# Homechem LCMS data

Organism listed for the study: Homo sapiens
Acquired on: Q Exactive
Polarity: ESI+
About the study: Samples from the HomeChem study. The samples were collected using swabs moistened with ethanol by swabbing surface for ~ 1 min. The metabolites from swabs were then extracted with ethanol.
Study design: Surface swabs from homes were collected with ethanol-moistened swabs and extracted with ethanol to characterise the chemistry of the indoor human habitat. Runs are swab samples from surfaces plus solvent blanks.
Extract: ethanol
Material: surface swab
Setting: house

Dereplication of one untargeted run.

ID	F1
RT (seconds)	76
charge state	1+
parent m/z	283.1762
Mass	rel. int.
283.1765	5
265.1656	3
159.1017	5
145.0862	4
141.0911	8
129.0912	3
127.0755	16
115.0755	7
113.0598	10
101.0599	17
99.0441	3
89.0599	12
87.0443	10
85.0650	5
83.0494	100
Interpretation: C12H27O7+; most likely C12H26O7 as [M+H]+. No structure assigned. Confidence 0.96.
Annotated peaks: m/z 283.1765 C12H27O7+ precursor | m/z 141.0911 C8H13O2+ (loss of C4H14O5) | m/z 127.0755 C7H11O2+ (loss of C5H16O5) | m/z 115.0755 C6H11O2+ (loss of C6H16O5) | m/z 113.0598 C6H9O2+ (loss of C6H18O5) | m/z 101.0599 C5H9O2+ (loss of C7H18O5) | m/z 89.0599 C4H9O2+ (loss of C8H18O5) | m/z 87.0443 C4H7O2+ (loss of C8H20O5) | m/z 85.0650 C5H9O+ (loss of C7H18O6) | m/z 83.0494 C5H7O+

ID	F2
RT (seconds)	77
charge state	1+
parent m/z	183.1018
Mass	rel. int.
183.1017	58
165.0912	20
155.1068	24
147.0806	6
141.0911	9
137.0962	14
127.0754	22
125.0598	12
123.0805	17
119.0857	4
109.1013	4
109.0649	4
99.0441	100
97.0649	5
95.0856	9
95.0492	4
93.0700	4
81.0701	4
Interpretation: The ion is C10H15O3+. Confidence 1.00.
Annotated peaks: m/z 183.1017 C10H15O3+ precursor | m/z 165.0912 C10H13O2+ (loss of H2O) | m/z 155.1068 C9H15O2+ (loss of CO) | m/z 147.0806 C10H11O+ (loss of 2 H2O) | m/z 141.0911 C8H13O2+ (loss of C2H2O) | m/z 137.0962 C9H13O+ (loss of CH2O2) | m/z 127.0754 C7H11O2+ (loss of C3H4O) | m/z 125.0598 C7H9O2+ (loss of C3H6O) | m/z 123.0805 C8H11O+ (loss of C2H4O2) | m/z 119.0857 C9H11+ (loss of CH2O2 + H2O) | m/z 109.1013 C8H13+ (loss of C2H2O3) | m/z 99.0441 C5H7O2+ (loss of C5H8O) | m/z 97.0649 C6H9O+ (loss of C4H6O2) | m/z 95.0856 C7H11+ (loss of C3H4O3) | m/z 95.0492 C6H7O+ (loss of C4H8O2) | m/z 93.0700 C7H9+ (loss of C3H6O3) | m/z 81.0701 C6H9+ (loss of C4H6O3)

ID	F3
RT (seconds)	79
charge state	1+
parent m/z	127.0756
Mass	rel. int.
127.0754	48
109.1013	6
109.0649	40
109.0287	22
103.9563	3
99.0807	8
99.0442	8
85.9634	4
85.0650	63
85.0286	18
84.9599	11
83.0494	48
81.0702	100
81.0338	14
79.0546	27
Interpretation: The ion is C7H11O2+. Confidence 1.00.
Annotated peaks: m/z 127.0754 C7H11O2+ precursor | m/z 109.0649 C7H9O+ (loss of H2O) | m/z 99.0807 C6H11O+ (loss of CO) | m/z 99.0442 C5H7O2+ (loss of C2H4) | m/z 85.0650 C5H9O+ (loss of C2H2O) | m/z 85.0286 C4H5O2+ (loss of C3H6) | m/z 83.0494 C5H7O+ (loss of C2H4O) | m/z 81.0702 C6H9+ (loss of CH2O2) | m/z 81.0338 C5H5O+ (loss of C2H6O) | m/z 79.0546 C6H7+ (loss of CH4O2)

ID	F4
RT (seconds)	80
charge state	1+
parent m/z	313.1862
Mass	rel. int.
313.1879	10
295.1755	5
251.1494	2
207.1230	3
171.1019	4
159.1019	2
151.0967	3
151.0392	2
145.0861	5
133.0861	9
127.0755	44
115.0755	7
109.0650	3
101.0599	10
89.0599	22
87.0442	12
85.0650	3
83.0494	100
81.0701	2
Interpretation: C13H29O8+; most likely C13H28O8 as [M+H]+. No structure assigned. Confidence 0.99.
Annotated peaks: m/z 313.1879 C13H29O8+ precursor | m/z 295.1755 C13H27O7+ (loss of H2O) | m/z 171.1019 C9H15O3+ (loss of C4H14O5) | m/z 145.0861 C7H13O3+ (loss of C6H16O5) | m/z 133.0861 C6H13O3+ (loss of C7H16O5) | m/z 127.0755 C7H11O2+ (loss of C6H18O6) | m/z 115.0755 C6H11O2+ (loss of C7H18O6) | m/z 101.0599 C5H9O2+ | m/z 89.0599 C4H9O2+ | m/z 87.0442 C4H7O2+ | m/z 83.0494 C5H7O+
Possible structures for C13H28O8 [M+H]+ (probability): pentaerythritol ethoxylate (3/4 EO/OH), OCCOCC(COCCO)(COCCO)COCCO (0.17) | OCCOCCOCC(CO)(COCCO)COCCO (0.05) | something else (0.78)

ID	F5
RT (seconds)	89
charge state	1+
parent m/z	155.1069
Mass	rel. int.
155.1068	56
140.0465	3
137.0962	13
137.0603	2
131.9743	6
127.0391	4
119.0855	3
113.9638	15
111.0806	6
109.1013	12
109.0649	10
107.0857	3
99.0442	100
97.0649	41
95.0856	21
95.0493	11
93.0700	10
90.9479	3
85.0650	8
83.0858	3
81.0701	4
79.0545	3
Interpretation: The ion is C9H15O2+. Confidence 1.00.
Annotated peaks: m/z 155.1068 C9H15O2+ precursor | m/z 137.0962 C9H13O+ (loss of H2O) | m/z 111.0806 C7H11O+ (loss of C2H4O) | m/z 109.1013 C8H13+ (loss of CH2O2) | m/z 109.0649 C7H9O+ (loss of C2H6O) | m/z 99.0442 C5H7O2+ (loss of C4H8) | m/z 97.0649 C6H9O+ (loss of C3H6O) | m/z 95.0856 C7H11+ (loss of C2H4O2) | m/z 95.0493 C6H7O+ (loss of C3H8O) | m/z 93.0700 C7H9+ (loss of C2H6O2) | m/z 85.0650 C5H9O+ (loss of C4H6O) | m/z 81.0701 C6H9+ (loss of C3H6O2)

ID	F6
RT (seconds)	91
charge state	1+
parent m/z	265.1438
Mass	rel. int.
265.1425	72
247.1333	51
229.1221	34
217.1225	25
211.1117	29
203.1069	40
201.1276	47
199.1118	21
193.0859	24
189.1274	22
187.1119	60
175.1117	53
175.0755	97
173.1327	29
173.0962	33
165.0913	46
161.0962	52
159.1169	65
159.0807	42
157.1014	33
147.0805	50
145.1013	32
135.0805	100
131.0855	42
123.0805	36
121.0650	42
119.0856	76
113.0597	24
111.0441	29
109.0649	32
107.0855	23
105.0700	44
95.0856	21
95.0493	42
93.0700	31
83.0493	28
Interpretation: The ion is C15H21O4+. Confidence 1.00.
Annotated peaks: m/z 265.1425 C15H21O4+ precursor | m/z 247.1333 C15H19O3+ (loss of H2O) | m/z 229.1221 C15H17O2+ (loss of 2 H2O) | m/z 217.1225 C14H17O2+ (loss of CH4O2) | m/z 211.1117 C15H15O+ (loss of 3 H2O) | m/z 203.1069 C13H15O2+ (loss of C2H6O2) | m/z 201.1276 C14H17O+ (loss of CH2O2 + H2O) | m/z 199.1118 C14H15O+ (loss of CH6O3) | m/z 193.0859 C11H13O3+ (loss of C4H8O) | m/z 189.1274 C13H17O+ (loss of C2H4O3) | m/z 187.1119 C13H15O+ (loss of C2H6O3) | m/z 175.1117 C12H15O+ (loss of C3H6O3) | m/z 175.0755 C11H11O2+ (loss of C4H10O2) | m/z 173.1327 C13H17+ (loss of C2H4O4) | m/z 173.0962 C12H13O+ (loss of C3H8O3) | m/z 165.0913 C10H13O2+ (loss of C5H8O2) | m/z 161.0962 C11H13O+ (loss of C4H8O3) | m/z 159.1169 C12H15+ (loss of C3H6O4) | m/z 159.0807 C11H11O+ (loss of C4H10O3) | m/z 157.1014 C12H13+ (loss of C3H8O4) | m/z 147.0805 C10H11O+ (loss of C5H10O3) | m/z 145.1013 C11H13+ (loss of C4H8O4) | m/z 135.0805 C9H11O+ (loss of C6H10O3) | m/z 131.0855 C10H11+ (loss of C5H10O4) | m/z 123.0805 C8H11O+ (loss of C7H10O3) | m/z 121.0650 C8H9O+ (loss of C7H12O3) | m/z 119.0856 C9H11+ (loss of C6H10O4) | m/z 113.0597 C6H9O2+ (loss of C9H12O2) | m/z 111.0441 C6H7O2+ (loss of C9H14O2) | m/z 109.0649 C7H9O+ (loss of C8H12O3) | m/z 107.0855 C8H11+ (loss of C7H10O4) | m/z 105.0700 C8H9+ (loss of C7H12O4) | m/z 95.0856 C7H11+ (loss of C8H10O4) | m/z 95.0493 C6H7O+ (loss of C9H14O3) | m/z 93.0700 C7H9+ (loss of C8H12O4) | m/z 83.0493 C5H7O+ (loss of C10H14O3)

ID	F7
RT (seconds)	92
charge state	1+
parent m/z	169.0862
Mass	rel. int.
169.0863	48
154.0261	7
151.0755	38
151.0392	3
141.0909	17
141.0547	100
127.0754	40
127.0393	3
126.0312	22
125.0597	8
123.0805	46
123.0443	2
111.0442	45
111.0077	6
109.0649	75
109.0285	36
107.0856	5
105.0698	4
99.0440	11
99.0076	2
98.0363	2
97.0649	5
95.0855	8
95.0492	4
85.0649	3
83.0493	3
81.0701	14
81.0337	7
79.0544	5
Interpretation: The ion is C9H13O3+. Confidence 1.00.
Annotated peaks: m/z 169.0863 C9H13O3+ precursor | m/z 151.0755 C9H11O2+ (loss of H2O) | m/z 141.0909 C8H13O2+ (loss of CO) | m/z 141.0547 C7H9O3+ (loss of C2H4) | m/z 127.0754 C7H11O2+ (loss of C2H2O) | m/z 126.0312 C6H6O3+• | m/z 125.0597 C7H9O2+ (loss of C2H4O) | m/z 123.0805 C8H11O+ (loss of CH2O2) | m/z 111.0442 C6H7O2+ (loss of C3H6O) | m/z 111.0077 C5H3O3+ (loss of C4H10) | m/z 109.0649 C7H9O+ (loss of C2H4O2) | m/z 109.0285 C6H5O2+ (loss of C3H8O) | m/z 107.0856 C8H11+ (loss of CH2O3) | m/z 99.0440 C5H7O2+ (loss of C4H6O) | m/z 97.0649 C6H9O+ (loss of C3H4O2) | m/z 95.0855 C7H11+ (loss of C2H2O3) | m/z 95.0492 C6H7O+ (loss of C3H6O2) | m/z 81.0701 C6H9+ (loss of C3H4O3) | m/z 81.0337 C5H5O+ (loss of C4H8O2) | m/z 79.0544 C6H7+ (loss of C3H6O3)

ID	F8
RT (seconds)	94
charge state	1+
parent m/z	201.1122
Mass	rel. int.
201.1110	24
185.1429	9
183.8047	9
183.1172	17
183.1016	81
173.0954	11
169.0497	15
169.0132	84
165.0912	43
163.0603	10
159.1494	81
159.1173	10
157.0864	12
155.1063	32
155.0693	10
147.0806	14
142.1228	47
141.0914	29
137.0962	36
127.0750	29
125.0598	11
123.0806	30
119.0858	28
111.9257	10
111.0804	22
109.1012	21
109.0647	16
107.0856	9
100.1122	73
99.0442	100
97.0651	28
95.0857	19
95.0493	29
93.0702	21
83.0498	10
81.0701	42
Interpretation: The ion is C10H17O4+. Confidence 0.99.
Annotated peaks: m/z 201.1110 C10H17O4+ precursor | m/z 183.1016 C10H15O3+ (loss of H2O) | m/z 165.0912 C10H13O2+ (loss of 2 H2O) | m/z 157.0864 C8H13O3+ (loss of C2H4O) | m/z 155.1063 C9H15O2+ (loss of CH2O2) | m/z 147.0806 C10H11O+ (loss of 3 H2O) | m/z 141.0914 C8H13O2+ (loss of C2H4O2) | m/z 137.0962 C9H13O+ (loss of CH2O2 + H2O) | m/z 127.0750 C7H11O2+ (loss of C3H6O2) | m/z 125.0598 C7H9O2+ (loss of C3H8O2) | m/z 123.0806 C8H11O+ (loss of C2H6O3) | m/z 119.0858 C9H11+ (loss of CH6O4) | m/z 111.0804 C7H11O+ (loss of C3H6O3) | m/z 109.1012 C8H13+ (loss of C2H4O4) | m/z 109.0647 C7H9O+ (loss of C3H8O3) | m/z 107.0856 C8H11+ (loss of C2H6O4) | m/z 99.0442 C5H7O2+ (loss of C5H10O2) | m/z 97.0651 C6H9O+ (loss of C4H8O3) | m/z 95.0857 C7H11+ (loss of C3H6O4) | m/z 95.0493 C6H7O+ (loss of C4H10O3) | m/z 93.0702 C7H9+ (loss of C3H8O4) | m/z 83.0498 C5H7O+ (loss of C5H10O3) | m/z 81.0701 C6H9+ (loss of C4H8O4)

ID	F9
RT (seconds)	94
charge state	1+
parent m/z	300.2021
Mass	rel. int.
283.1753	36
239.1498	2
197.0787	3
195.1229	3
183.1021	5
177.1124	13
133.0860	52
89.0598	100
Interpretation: C12H26O7, seen as [M+NH4]+; assigned to Hexaethylene glycol, OCCOCCOCCOCCOCCOCCO. Likely class: Organooxygen compounds. Confidence 0.95.
Annotated peaks: m/z 283.1753 C12H27O7+ (loss of NH3) | m/z 183.1021 C10H15O3+ (loss of C2H15NO4) | m/z 133.0860 C6H13O3+ from *CCOCCOCCO | m/z 89.0598 C4H9O2+ from *CCOCCO
Possible structures for C12H26O7 [M+NH4]+ (probability): Hexaethylene glycol, OCCOCCOCCOCCOCCOCCO (0.95) | something else (0.05)

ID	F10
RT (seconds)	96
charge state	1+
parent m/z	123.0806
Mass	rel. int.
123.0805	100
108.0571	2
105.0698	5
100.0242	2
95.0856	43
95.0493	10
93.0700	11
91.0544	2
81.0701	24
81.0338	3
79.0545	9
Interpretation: The ion is C8H11O+. Confidence 1.00.
Annotated peaks: m/z 123.0805 C8H11O+ precursor | m/z 105.0698 C8H9+ (loss of H2O) | m/z 95.0856 C7H11+ (loss of CO) | m/z 95.0493 C6H7O+ (loss of C2H4) | m/z 93.0700 C7H9+ (loss of CH2O) | m/z 91.0544 C7H7+ (loss of CH4O) | m/z 81.0701 C6H9+ (loss of C2H2O) | m/z 81.0338 C5H5O+ (loss of C3H6) | m/z 79.0545 C6H7+ (loss of C2H4O)

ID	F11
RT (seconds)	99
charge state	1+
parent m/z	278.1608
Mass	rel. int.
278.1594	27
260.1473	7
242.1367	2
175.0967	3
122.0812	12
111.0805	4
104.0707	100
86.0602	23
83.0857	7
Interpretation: C12H24NO6+; most likely C12H23NO6 as [M+H]+. No structure assigned. Confidence 0.99.
Annotated peaks: m/z 278.1594 C12H24NO6+ precursor | m/z 122.0812 C4H12NO3+ (loss of C8H12O3) | m/z 111.0805 C7H11O+ (loss of C5H13NO5) | m/z 104.0707 C4H10NO2+ (loss of C8H14O4) | m/z 86.0602 C4H8NO+ (loss of C8H16O5) | m/z 83.0857 C6H11+ (loss of C6H13NO6)

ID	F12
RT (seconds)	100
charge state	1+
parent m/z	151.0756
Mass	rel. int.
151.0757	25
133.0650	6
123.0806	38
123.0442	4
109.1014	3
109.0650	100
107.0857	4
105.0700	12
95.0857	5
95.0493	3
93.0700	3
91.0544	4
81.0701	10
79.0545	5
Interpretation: The ion is C9H11O2+. Confidence 1.00.
Annotated peaks: m/z 151.0757 C9H11O2+ precursor | m/z 133.0650 C9H9O+ (loss of H2O) | m/z 123.0806 C8H11O+ (loss of CO) | m/z 123.0442 C7H7O2+ (loss of C2H4) | m/z 109.0650 C7H9O+ (loss of C2H2O) | m/z 105.0700 C8H9+ (loss of CH2O2) | m/z 95.0857 C7H11+ (loss of C2O2) | m/z 81.0701 C6H9+ (loss of C3H2O2) | m/z 79.0545 C6H7+ (loss of C3H4O2)
